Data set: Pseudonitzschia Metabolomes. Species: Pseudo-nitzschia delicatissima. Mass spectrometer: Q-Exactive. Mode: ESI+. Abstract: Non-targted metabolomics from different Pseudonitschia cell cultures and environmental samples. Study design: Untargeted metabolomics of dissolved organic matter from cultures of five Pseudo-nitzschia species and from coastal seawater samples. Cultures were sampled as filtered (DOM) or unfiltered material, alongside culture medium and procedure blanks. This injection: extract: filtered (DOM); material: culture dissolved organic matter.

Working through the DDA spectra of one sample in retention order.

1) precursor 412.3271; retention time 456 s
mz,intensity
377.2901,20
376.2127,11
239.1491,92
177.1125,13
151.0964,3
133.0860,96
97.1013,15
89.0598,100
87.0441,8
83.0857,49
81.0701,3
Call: C20H46NO7+; most likely C20H42O7 as [M+NH4]+. No structure assigned. Likely class: Organooxygen compounds.
Candidates for C20H42O7 [M+NH4]+, with the chance of each: OCCCCCCCCCCOCCOCCOCCOCCOCCO (in silico) 0.09; CCCCCCCCC(O)COCCOCCOCCOCCOCCO 0.07; none of these 0.84
Peak assignments: 377.2901 C20H41O6+; 239.1491 C10H23O6+; 177.1125 C8H17O4+; 133.0860 C6H13O3+; 97.1013 C7H13+; 89.0598 C4H9O2+; 87.0441 C4H7O2+; 83.0857 C6H11+

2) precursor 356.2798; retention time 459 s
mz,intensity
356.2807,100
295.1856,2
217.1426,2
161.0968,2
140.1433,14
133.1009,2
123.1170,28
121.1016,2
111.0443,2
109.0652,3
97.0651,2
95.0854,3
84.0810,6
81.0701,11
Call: The ion is C20H38NO4+. Likely class: Fatty Acyls.
Peak assignments: 356.2807 C20H38NO4+ (precursor); 161.0968 C11H13O+; 140.1433 C9H18N+; 133.1009 C10H13+; 123.1170 C9H15+; 121.1016 C9H13+; 111.0443 C6H7O2+; 109.0652 C7H9O+; 97.0651 C6H9O+; 95.0854 C7H11+; 84.0810 C5H10N+; 81.0701 C6H9+

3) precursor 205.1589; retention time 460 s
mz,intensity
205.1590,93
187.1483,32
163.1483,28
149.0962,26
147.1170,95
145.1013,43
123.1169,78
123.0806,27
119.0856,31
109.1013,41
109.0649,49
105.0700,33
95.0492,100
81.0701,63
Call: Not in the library, but it fragments like Nootkatone (C=C(C)C1CCC2=CC(=O)CC(C)C2(C)C1) offset by -14.0157 = -CH2. Formula C14H20O, [M+H]+. Probably one CH2 fewer (demethylated form or lower homolog); the site is not known. The link is tentative.
Peak assignments: 205.1590 C14H21O+ (precursor); 187.1483 C14H19+; 163.1483 C12H19+; 149.0962 C10H13O+; 147.1170 C11H15+; 145.1013 C11H13+; 123.1169 C9H15+; 123.0806 C8H11O+; 119.0856 C9H11+; 109.1013 C8H13+; 109.0649 C7H9O+; 105.0700 C8H9+; 95.0492 C6H7O+; 81.0701 C6H9+

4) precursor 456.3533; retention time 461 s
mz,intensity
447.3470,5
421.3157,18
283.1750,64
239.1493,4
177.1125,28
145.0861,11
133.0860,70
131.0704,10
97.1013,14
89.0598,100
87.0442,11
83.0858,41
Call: C22H50NO8+; most likely C22H46O8 as [M+NH4]+. No structure assigned.
Peak assignments: 421.3157 C22H45O7+; 283.1750 C12H27O7+; 239.1493 C10H23O6+; 177.1125 C8H17O4+; 145.0861 C7H13O3+; 133.0860 C6H13O3+; 131.0704 C6H11O3+; 97.1013 C7H13+; 89.0598 C4H9O2+; 87.0442 C4H7O2+; 83.0858 C6H11+

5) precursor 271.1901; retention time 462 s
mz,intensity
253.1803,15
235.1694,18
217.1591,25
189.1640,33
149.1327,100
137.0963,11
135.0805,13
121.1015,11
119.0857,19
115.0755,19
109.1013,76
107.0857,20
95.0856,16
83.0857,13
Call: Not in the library, but it fragments like Verrucarol (CC1=CC2OC3CC(O)C(C)(C2(CO)CC1)C31CO1) offset by +4.0313 = +H4. Formula C15H26O4, [M+H]+. Treat the relationship as a lead only.
Peak assignments: 253.1803 C15H25O3+; 235.1694 C15H23O2+; 217.1591 C15H21O+; 189.1640 C14H21+; 149.1327 C11H17+; 137.0963 C9H13O+; 135.0805 C9H11O+; 121.1015 C9H13+; 119.0857 C9H11+; 109.1013 C8H13+; 107.0857 C8H11+; 95.0856 C7H11+; 83.0857 C6H11+

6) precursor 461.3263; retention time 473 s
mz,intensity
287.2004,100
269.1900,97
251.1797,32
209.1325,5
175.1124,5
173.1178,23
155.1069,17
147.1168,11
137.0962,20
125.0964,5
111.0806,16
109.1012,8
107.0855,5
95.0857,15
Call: The ion is C28H45O5+.
Peak assignments: 287.2004 C19H27O2+; 269.1900 C19H25O+; 251.1797 C19H23+; 209.1325 C16H17+; 175.1124 C12H15O+; 173.1178 C9H17O3+; 155.1069 C9H15O2+; 147.1168 C11H15+; 137.0962 C9H13O+; 125.0964 C8H13O+; 111.0806 C7H11O+; 109.1012 C8H13+; 107.0855 C8H11+; 95.0857 C7H11+

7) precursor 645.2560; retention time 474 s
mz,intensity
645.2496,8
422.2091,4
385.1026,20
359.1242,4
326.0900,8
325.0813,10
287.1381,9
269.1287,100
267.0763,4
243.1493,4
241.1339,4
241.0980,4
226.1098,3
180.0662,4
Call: C34H37N4O9+; most likely C34H36N4O9 as [M+H]+. No structure assigned. Likely class: Tetrapyrroles and derivatives.
Peak assignments: 645.2496 C34H37N4O9+ (precursor); 385.1026 C19H17N2O7+; 325.0813 C17H13N2O5+; 269.1287 C16H17N2O2+; 241.1339 C15H17N2O+; 241.0980 C14H13N2O2+; 180.0662 C9H10NO3+

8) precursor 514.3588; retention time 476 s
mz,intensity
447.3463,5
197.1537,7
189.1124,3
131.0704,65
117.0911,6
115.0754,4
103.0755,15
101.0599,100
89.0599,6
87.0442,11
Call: C24H52NO10+; most likely C24H48O10 as [M+NH4]+. No structure assigned.
Peak assignments: 197.1537 C12H21O2+; 131.0704 C6H11O3+; 117.0911 C6H13O2+; 103.0755 C5H11O2+; 101.0599 C5H9O2+; 89.0599 C4H9O2+; 87.0442 C4H7O2+

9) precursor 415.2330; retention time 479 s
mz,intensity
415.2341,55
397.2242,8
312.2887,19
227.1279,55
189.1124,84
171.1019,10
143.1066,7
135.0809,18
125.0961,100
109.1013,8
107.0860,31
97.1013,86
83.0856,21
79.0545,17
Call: The ion is C21H35O8+.
Peak assignments: 415.2341 C21H35O8+ (precursor); 227.1279 C12H19O4+; 189.1124 C9H17O4+; 171.1019 C9H15O3+; 143.1066 C8H15O2+; 135.0809 C9H11O+; 125.0961 C8H13O+; 109.1013 C8H13+; 107.0860 C8H11+; 97.1013 C7H13+; 83.0856 C6H11+; 79.0545 C6H7+

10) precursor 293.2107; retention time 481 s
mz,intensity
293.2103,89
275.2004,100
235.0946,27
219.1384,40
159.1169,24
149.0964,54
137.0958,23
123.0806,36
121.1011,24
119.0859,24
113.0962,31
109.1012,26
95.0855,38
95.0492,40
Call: The ion is C18H29O3+.
Peak assignments: 293.2103 C18H29O3+ (precursor); 275.2004 C18H27O2+; 219.1384 C14H19O2+; 159.1169 C12H15+; 149.0964 C10H13O+; 137.0958 C9H13O+; 123.0806 C8H11O+; 121.1011 C9H13+; 119.0859 C9H11+; 113.0962 C7H13O+; 109.1012 C8H13+; 95.0855 C7H11+; 95.0492 C6H7O+

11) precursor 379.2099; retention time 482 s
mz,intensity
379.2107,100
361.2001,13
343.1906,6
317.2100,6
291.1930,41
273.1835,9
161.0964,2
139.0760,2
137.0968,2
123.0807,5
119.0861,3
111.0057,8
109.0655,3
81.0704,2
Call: C19H32NaO6+; most likely C19H32O6 as [M+Na]+. No structure assigned.
Peak assignments: 379.2107 C19H32NaO6+ (precursor); 361.2001 C19H30NaO5+; 317.2100 C18H30NaO3+; 291.1930 C16H28NaO3+; 273.1835 C16H26NaO2+; 161.0964 C11H13O+; 139.0760 C8H11O2+; 137.0968 C9H13O+; 123.0807 C8H11O+; 119.0861 C9H11+; 111.0057 C3H4NaO3+; 109.0655 C7H9O+; 81.0704 C6H9+

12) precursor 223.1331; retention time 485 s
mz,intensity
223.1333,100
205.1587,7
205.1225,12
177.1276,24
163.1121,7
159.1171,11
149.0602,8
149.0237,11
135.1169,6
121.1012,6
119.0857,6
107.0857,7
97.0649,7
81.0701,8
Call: Level 3: related to the [M+H]+ ion of Terrecyclic Acid, C=C1C(=O)CC2C3CCC(C(=O)O)C12CC3(C)C, with -C2H2 (-26.0157 Da). That gives C13H18O3 ([M+H]+). The formula is firmer than the structure.
Peak assignments: 223.1333 C13H19O3+ (precursor); 205.1225 C13H17O2+; 177.1276 C12H17O+; 163.1121 C11H15O+; 159.1171 C12H15+; 149.0602 C9H9O2+; 135.1169 C10H15+; 121.1012 C9H13+; 119.0857 C9H11+; 107.0857 C8H11+; 97.0649 C6H9O+; 81.0701 C6H9+

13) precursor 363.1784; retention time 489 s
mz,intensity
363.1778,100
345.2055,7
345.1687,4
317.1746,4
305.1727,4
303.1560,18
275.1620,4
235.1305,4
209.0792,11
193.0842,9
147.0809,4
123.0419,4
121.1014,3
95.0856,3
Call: C18H28NaO6+; most likely C18H28O6 as [M+Na]+. No structure assigned.
Peak assignments: 363.1778 C18H28NaO6+ (precursor); 345.1687 C18H26NaO5+; 305.1727 C16H26NaO4+; 303.1560 C16H24NaO4+; 275.1620 C15H24NaO3+; 235.1305 C12H20NaO3+; 209.0792 C9H14NaO4+; 193.0842 C9H14NaO3+; 147.0809 C10H11O+; 123.0419 C5H8NaO2+; 121.1014 C9H13+; 95.0856 C7H11+

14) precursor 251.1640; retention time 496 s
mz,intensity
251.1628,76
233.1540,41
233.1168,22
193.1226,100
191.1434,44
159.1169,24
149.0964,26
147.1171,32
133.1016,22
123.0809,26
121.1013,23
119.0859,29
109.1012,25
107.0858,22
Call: Unassigned.

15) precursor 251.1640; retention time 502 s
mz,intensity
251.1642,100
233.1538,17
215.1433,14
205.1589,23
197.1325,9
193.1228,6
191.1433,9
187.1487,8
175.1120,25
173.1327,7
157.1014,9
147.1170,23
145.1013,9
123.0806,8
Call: Level 3: related to the [M+H]+ ion of Damsin, C=C1C(=O)OC2C1CCC(C)C1CCC(=O)C12C, with +H2 (+2.0157 Da). Likely C15H22O3, observed as [M+H]+. Suggests two more hydrogens (a reduced form). The formula is firmer than the structure.
Peak assignments: 251.1642 C15H23O3+ (precursor); 233.1538 C15H21O2+; 215.1433 C15H19O+; 205.1589 C14H21O+; 197.1325 C15H17+; 193.1228 C12H17O2+; 191.1433 C13H19O+; 187.1487 C14H19+; 175.1120 C12H15O+; 173.1327 C13H17+; 157.1014 C12H13+; 147.1170 C11H15+; 145.1013 C11H13+; 123.0806 C8H11O+

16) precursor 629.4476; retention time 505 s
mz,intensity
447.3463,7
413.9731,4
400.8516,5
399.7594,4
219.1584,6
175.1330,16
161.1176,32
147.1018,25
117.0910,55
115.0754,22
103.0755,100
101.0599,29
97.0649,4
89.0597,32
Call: C31H65O12+; most likely C31H64O12 as [M+H]+. No structure assigned. Likely class: Organooxygen compounds.
Candidates for C31H64O12 [M+H]+, with the chance of each: COCC(O)COC(C)COC(C)COC(C)COC(C)COC(C)COC(C)COC(C)COC(C)COC(C)CO 0.16; COCCOCCOCCOC(C)COC(C)COC(C)COC(C)COC(C)COC(C)COC(C)COCCOC (in silico) 0.04; none of these 0.80
Peak assignments: 219.1584 C11H23O4+; 175.1330 C9H19O3+; 161.1176 C8H17O3+; 147.1018 C7H15O3+; 117.0910 C6H13O2+; 115.0754 C6H11O2+; 103.0755 C5H11O2+; 101.0599 C5H9O2+; 97.0649 C6H9O+; 89.0597 C4H9O2+

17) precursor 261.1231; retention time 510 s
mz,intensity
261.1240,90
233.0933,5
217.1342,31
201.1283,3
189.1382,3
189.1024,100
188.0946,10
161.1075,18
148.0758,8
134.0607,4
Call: C14H17N2O3+; most likely C14H16N2O3 as [M+H]+. No structure assigned. Likely class: Azoles.
Peak assignments: 261.1240 C14H17N2O3+ (precursor); 233.0933 C12H13N2O3+; 217.1342 C13H17N2O+; 189.1024 C11H13N2O+; 161.1075 C10H13N2+; 148.0758 C9H10NO+

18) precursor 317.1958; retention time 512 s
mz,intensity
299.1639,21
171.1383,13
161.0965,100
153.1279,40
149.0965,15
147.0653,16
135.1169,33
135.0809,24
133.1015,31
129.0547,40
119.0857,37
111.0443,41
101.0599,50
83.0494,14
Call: C16H29O6+; most likely C16H28O6 as [M+H]+. No structure assigned.
Peak assignments: 171.1383 C10H19O2+; 161.0965 C11H13O+; 153.1279 C10H17O+; 149.0965 C10H13O+; 147.0653 C6H11O4+; 135.1169 C10H15+; 135.0809 C9H11O+; 133.1015 C10H13+; 129.0547 C6H9O3+; 119.0857 C9H11+; 111.0443 C6H7O2+; 101.0599 C5H9O2+; 83.0494 C5H7O+

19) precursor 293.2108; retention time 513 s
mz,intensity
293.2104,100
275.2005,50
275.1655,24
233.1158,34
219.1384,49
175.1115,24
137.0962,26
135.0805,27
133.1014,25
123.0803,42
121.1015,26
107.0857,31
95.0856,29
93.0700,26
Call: The ion is C18H29O3+.
Peak assignments: 293.2104 C18H29O3+ (precursor); 275.2005 C18H27O2+; 219.1384 C14H19O2+; 175.1115 C12H15O+; 137.0962 C9H13O+; 135.0805 C9H11O+; 133.1014 C10H13+; 123.0803 C8H11O+; 121.1015 C9H13+; 107.0857 C8H11+; 95.0856 C7H11+; 93.0700 C7H9+

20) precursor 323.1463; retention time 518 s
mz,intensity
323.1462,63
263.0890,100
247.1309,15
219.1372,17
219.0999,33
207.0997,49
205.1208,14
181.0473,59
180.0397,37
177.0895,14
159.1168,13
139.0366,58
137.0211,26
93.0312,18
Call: C15H24NaO6+; most likely C15H24O6 as [M+Na]+. No structure assigned.
Peak assignments: 323.1462 C15H24NaO6+ (precursor); 263.0890 C12H16NaO5+; 247.1309 C13H20NaO3+; 219.0999 C11H16NaO3+; 207.0997 C10H16NaO3+; 205.1208 C11H18NaO2+; 181.0473 C7H10NaO4+; 177.0895 C9H14NaO2+; 159.1168 C12H15+; 139.0366 C5H8NaO3+; 137.0211 C5H6NaO3+; 93.0312 C4H6NaO+

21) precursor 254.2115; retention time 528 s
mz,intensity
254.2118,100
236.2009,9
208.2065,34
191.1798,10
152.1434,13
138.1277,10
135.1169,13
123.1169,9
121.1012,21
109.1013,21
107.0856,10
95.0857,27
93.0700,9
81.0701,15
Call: The ion is C15H28NO2+.
Peak assignments: 254.2118 C15H28NO2+ (precursor); 236.2009 C15H26NO+; 208.2065 C14H26N+; 191.1798 C14H23+; 152.1434 C10H18N+; 138.1277 C9H16N+; 135.1169 C10H15+; 123.1169 C9H15+; 121.1012 C9H13+; 109.1013 C8H13+; 107.0856 C8H11+; 95.0857 C7H11+; 93.0700 C7H9+; 81.0701 C6H9+

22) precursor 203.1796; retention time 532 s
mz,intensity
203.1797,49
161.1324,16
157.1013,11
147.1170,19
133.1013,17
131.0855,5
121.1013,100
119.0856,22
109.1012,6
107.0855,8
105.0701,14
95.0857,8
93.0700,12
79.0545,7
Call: The ion is C15H23+.
Peak assignments: 203.1797 C15H23+ (precursor); 161.1324 C12H17+; 147.1170 C11H15+; 133.1013 C10H13+; 131.0855 C10H11+; 121.1013 C9H13+; 119.0856 C9H11+; 109.1012 C8H13+; 107.0855 C8H11+; 105.0701 C8H9+; 95.0857 C7H11+; 93.0700 C7H9+; 79.0545 C6H7+

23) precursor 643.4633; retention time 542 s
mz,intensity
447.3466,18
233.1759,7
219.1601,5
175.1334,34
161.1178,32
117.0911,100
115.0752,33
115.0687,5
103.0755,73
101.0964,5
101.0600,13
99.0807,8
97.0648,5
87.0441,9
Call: C32H67O12+; most likely C32H66O12 as [M+H]+. No structure assigned.
Candidates for C32H66O12 [M+H]+, with the chance of each: CCOCC(O)COC(C)COC(C)COC(C)COC(C)COC(C)COC(C)COC(C)COC(C)COC(C)CO 0.10; CC(O)COC(C)COC(C)COC(C)COC(C)COC(C)COC(C)COC(C)COC(C)COC(C)COCCO (in silico) 0.09; CC(CO)OCC(C)OCC(C)OCC(C)OCC(C)OCC(C)OCC(C)OCC(C)OCC(C)OCC(C)OCCO (in silico) 0.05; none of these 0.76
Peak assignments: 233.1759 C12H25O4+; 219.1601 C11H23O4+; 175.1334 C9H19O3+; 161.1178 C8H17O3+; 117.0911 C6H13O2+; 115.0752 C6H11O2+; 103.0755 C5H11O2+; 101.0964 C6H13O+; 101.0600 C5H9O2+; 99.0807 C6H11O+; 97.0648 C6H9O+; 87.0441 C4H7O2+

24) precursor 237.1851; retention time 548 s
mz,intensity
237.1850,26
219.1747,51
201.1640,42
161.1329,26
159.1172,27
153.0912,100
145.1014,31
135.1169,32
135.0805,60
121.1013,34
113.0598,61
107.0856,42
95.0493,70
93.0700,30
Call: The ion is C15H25O2+.
Peak assignments: 237.1850 C15H25O2+ (precursor); 219.1747 C15H23O+; 201.1640 C15H21+; 161.1329 C12H17+; 159.1172 C12H15+; 153.0912 C9H13O2+; 135.1169 C10H15+; 135.0805 C9H11O+; 121.1013 C9H13+; 113.0598 C6H9O2+; 107.0856 C8H11+; 95.0493 C6H7O+; 93.0700 C7H9+

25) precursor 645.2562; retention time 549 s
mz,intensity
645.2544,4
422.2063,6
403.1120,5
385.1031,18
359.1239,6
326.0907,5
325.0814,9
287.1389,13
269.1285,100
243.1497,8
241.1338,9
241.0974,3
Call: C34H37N4O9+; most likely C34H36N4O9 as [M+H]+. No structure assigned. Likely class: Tetrapyrroles and derivatives.
Peak assignments: 645.2544 C34H37N4O9+ (precursor); 422.2063 C24H28N3O4+; 385.1031 C19H17N2O7+; 359.1239 C18H19N2O6+; 325.0814 C17H13N2O5+; 287.1389 C16H19N2O3+; 269.1285 C16H17N2O2+; 243.1497 C15H19N2O+; 241.1338 C15H17N2O+

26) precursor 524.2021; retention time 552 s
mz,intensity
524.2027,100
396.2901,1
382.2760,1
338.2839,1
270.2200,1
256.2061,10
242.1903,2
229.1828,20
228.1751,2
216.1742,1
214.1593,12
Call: No annotation.

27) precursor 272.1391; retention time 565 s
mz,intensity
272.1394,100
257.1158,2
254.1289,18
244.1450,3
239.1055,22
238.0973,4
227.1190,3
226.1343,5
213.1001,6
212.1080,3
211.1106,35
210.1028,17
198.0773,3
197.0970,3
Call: C15H18N3O2+; most likely C15H17N3O2 as [M+H]+. No structure assigned.
Peak assignments: 272.1394 C15H18N3O2+ (precursor); 254.1289 C15H16N3O+; 244.1450 C14H18N3O+; 239.1055 C14H13N3O+•; 238.0973 C14H12N3O+; 227.1190 C14H15N2O+; 226.1343 C14H16N3+; 211.1106 C13H13N3+•; 210.1028 C13H12N3+; 197.0970 C14H13O+

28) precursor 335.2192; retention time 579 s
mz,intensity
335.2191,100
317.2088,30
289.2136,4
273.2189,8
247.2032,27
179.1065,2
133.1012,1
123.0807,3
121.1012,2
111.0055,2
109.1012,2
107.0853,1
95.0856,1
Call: C18H32NaO4+; most likely C18H32O4 as [M+Na]+. No structure assigned.
Peak assignments: 335.2191 C18H32NaO4+ (precursor); 317.2088 C18H30NaO3+; 289.2136 C17H30NaO2+; 273.2189 C17H30NaO+; 247.2032 C15H28NaO+; 179.1065 C11H15O2+; 133.1012 C10H13+; 123.0807 C8H11O+; 121.1012 C9H13+; 111.0055 C3H4NaO3+; 109.1012 C8H13+; 107.0853 C8H11+

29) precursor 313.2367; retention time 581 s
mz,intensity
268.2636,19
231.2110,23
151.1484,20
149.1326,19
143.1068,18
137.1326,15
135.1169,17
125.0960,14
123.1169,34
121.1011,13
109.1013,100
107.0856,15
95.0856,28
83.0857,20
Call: The ion is C18H33O4+.
Peak assignments: 231.2110 C17H27+; 151.1484 C11H19+; 149.1326 C11H17+; 143.1068 C8H15O2+; 137.1326 C10H17+; 135.1169 C10H15+; 125.0960 C8H13O+; 123.1169 C9H15+; 121.1011 C9H13+; 109.1013 C8H13+; 107.0856 C8H11+; 95.0856 C7H11+; 83.0857 C6H11+

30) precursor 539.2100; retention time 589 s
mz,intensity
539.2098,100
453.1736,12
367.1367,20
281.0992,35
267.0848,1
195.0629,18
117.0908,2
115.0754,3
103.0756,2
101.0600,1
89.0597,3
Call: The ion is C24H36NaO12+.
Peak assignments: 539.2098 C24H36NaO12+ (precursor); 453.1736 C20H30NaO10+; 367.1367 C16H24NaO8+; 281.0992 C12H18NaO6+; 195.0629 C8H12NaO4+; 117.0908 C6H13O2+; 115.0754 C6H11O2+; 103.0756 C5H11O2+; 89.0597 C4H9O2+

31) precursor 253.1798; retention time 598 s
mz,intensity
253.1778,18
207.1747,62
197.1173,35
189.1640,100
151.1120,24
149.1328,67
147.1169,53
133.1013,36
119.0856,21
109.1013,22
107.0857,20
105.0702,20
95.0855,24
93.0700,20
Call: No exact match. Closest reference: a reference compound, CC(=CCO)CCC1C(C)(O)CCC2C(C)(C(=O)O)CCCC12C ([M+H-H2O]+ 321.2424), shifted by -68.0626 (-C5H8). That gives C15H25O3+. Treat the relationship as a lead only.
Peak assignments: 253.1778 C15H25O3+ (precursor); 207.1747 C14H23O+; 189.1640 C14H21+; 149.1328 C11H17+; 147.1169 C11H15+; 133.1013 C10H13+; 119.0856 C9H11+; 109.1013 C8H13+; 107.0857 C8H11+; 105.0702 C8H9+; 95.0855 C7H11+; 93.0700 C7H9+

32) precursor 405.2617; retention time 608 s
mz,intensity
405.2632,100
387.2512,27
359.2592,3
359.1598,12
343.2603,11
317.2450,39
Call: C22H38NaO5+; most likely C22H38O5 as [M+Na]+. No structure assigned.
Peak assignments: 405.2632 C22H38NaO5+ (precursor); 387.2512 C22H36NaO4+; 343.2603 C21H36NaO2+; 317.2450 C19H34NaO2+

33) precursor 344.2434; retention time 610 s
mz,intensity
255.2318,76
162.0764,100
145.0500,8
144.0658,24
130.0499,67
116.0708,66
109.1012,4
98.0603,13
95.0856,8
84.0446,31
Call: C18H34NO5+; most likely C18H33NO5 as [M+H]+. No structure assigned. Likely class: Carboxylic acids and derivatives.
Peak assignments: 255.2318 C16H31O2+; 162.0764 C6H12NO4+; 145.0500 C6H9O4+; 144.0658 C6H10NO3+; 130.0499 C5H8NO3+; 116.0708 C5H10NO2+; 98.0603 C5H8NO+; 95.0856 C7H11+; 84.0446 C4H6NO+
